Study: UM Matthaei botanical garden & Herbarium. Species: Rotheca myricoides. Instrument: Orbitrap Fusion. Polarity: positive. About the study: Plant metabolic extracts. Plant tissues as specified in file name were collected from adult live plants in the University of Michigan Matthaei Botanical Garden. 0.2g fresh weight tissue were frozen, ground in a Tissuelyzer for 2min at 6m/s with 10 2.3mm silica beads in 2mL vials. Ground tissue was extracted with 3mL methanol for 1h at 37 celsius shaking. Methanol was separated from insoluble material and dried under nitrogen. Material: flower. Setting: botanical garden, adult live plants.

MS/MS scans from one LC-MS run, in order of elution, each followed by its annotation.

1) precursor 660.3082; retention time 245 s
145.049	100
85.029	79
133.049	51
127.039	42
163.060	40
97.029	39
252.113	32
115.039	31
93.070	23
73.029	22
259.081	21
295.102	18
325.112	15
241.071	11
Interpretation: C27H50NO17+; most likely C27H46O17 as [M+NH4]+. No structure assigned. Confidence 0.99.

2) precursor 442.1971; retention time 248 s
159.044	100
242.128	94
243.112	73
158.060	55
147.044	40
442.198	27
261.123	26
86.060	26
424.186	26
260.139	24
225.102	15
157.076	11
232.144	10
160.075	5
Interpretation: Composition C23H28N3O6+; not identified further. Confidence 0.93.

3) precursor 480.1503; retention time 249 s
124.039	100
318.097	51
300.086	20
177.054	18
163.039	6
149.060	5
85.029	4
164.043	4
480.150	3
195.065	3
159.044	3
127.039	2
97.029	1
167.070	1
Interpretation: Composition C22H26NO11+; not identified further. Confidence 0.97.

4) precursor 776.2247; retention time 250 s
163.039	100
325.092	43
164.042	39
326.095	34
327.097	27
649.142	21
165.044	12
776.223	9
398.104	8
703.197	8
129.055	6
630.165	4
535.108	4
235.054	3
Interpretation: No confident match or formula.

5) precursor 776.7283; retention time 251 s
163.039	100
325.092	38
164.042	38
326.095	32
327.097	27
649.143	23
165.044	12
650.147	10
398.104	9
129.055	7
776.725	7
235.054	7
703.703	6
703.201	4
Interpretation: Not annotated.

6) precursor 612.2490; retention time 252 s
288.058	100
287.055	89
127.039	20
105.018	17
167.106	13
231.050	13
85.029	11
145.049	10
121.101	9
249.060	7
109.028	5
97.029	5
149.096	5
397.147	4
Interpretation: Fragments: 287.055 C15H11O6+, 127.039 C6H7O3+, 105.018 C3H5O4+. Ion formula probably C25H42NO16+. Confidence 0.84.

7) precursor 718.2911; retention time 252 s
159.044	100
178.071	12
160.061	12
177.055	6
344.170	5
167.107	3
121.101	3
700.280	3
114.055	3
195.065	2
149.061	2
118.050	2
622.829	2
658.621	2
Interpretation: Assigned ions: 178.071 C6H12NO5+, 177.055 C10H9O3+, 160.061 C6H10NO4+, 159.044 C10H7O2+. Composition C32H48NO17+; not identified further. Class: Prenol lipids. Confidence 0.98.

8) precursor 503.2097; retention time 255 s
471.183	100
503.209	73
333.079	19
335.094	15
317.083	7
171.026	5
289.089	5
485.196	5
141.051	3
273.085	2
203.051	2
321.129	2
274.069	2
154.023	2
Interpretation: Main product ions: 471.183 C20H32NaO11+, 333.079 C11H18NaO10+. C21H36NaO12+; most likely C21H36O12 as [M+Na]+. No structure assigned. Confidence 0.98.

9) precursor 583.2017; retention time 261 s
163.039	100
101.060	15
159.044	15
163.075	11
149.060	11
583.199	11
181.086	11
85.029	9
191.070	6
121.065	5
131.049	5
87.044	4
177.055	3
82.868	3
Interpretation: Ion formula probably C27H35O14+. Confidence 0.88.

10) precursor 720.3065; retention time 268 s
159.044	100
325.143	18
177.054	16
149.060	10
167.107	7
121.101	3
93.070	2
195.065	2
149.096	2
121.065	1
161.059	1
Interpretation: Assigned ions: 325.143 C20H21O4+, 159.044 C10H7O2+. C32H50NO17+; most likely C32H46O17 as [M+NH4]+. No structure assigned. Class: Prenol lipids. Confidence 0.99.

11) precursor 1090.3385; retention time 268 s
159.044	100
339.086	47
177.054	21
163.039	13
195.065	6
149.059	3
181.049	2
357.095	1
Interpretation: C50H60NO26+; most likely C25H28O13 as [2M+NH4]+. No structure assigned. Another ion of the same compound would help confirm this. Confidence 0.93.

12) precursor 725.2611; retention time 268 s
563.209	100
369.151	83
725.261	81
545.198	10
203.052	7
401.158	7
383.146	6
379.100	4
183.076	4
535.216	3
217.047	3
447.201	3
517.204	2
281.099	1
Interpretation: C32H46NaO17+; most likely C32H46O17 as [M+Na]+. No structure assigned. Confidence 0.99.

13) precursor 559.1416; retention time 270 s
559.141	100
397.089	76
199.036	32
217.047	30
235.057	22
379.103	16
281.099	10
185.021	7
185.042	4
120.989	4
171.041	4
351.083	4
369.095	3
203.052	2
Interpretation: Main product ions: 397.089 C19H18NaO8+, 217.047 C10H10NaO4+, 199.036 C10H8NaO3+. C25H28NaO13+; most likely C25H28O13 as [M+Na]+. No structure assigned. Confidence 0.99.

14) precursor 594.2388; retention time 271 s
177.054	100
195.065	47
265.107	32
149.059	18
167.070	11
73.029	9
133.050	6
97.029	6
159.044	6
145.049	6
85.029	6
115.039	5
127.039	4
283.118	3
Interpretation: Ion formula probably C25H40NO15+. Confidence 0.87.

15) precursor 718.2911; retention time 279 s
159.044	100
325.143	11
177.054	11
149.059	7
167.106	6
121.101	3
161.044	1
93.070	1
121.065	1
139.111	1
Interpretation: Fragments: 325.143 C20H21O4+, 177.054 C10H9O3+, 167.106 C10H15O2+, 159.044 C10H7O2+, 149.059 C9H9O2+. C32H48NO17+; most likely C32H44O17 as [M+NH4]+. No structure assigned. Class: Prenol lipids. Confidence 0.96.

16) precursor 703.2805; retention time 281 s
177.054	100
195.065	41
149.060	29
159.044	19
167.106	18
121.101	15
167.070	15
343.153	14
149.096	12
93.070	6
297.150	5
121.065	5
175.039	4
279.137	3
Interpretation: Fragments: 195.065 C10H11O4+, 177.054 C10H9O3+. Composition C32H47O17+; not identified further. Class: Prenol lipids. Confidence 0.98.

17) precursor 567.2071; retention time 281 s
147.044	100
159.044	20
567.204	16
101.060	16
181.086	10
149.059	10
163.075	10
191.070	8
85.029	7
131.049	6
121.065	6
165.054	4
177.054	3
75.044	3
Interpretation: Ion formula probably C27H35O13+. Confidence 0.86.

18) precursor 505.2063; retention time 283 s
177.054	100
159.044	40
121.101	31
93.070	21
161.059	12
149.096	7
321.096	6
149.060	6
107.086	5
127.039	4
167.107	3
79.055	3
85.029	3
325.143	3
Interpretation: Composition C26H33O10+; not identified further. Class: Saccharolipids. Confidence 0.99.

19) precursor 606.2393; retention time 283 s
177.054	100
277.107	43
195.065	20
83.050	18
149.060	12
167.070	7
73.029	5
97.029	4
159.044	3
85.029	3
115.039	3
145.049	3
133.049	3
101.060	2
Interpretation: C26H40NO15+; most likely C26H36O15 as [M+NH4]+. No structure assigned. Confidence 0.99.

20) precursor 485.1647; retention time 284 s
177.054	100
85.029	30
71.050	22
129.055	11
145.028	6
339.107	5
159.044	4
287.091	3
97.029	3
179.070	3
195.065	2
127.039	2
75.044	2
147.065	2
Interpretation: Composition C22H29O12+; not identified further. Confidence 1.00.
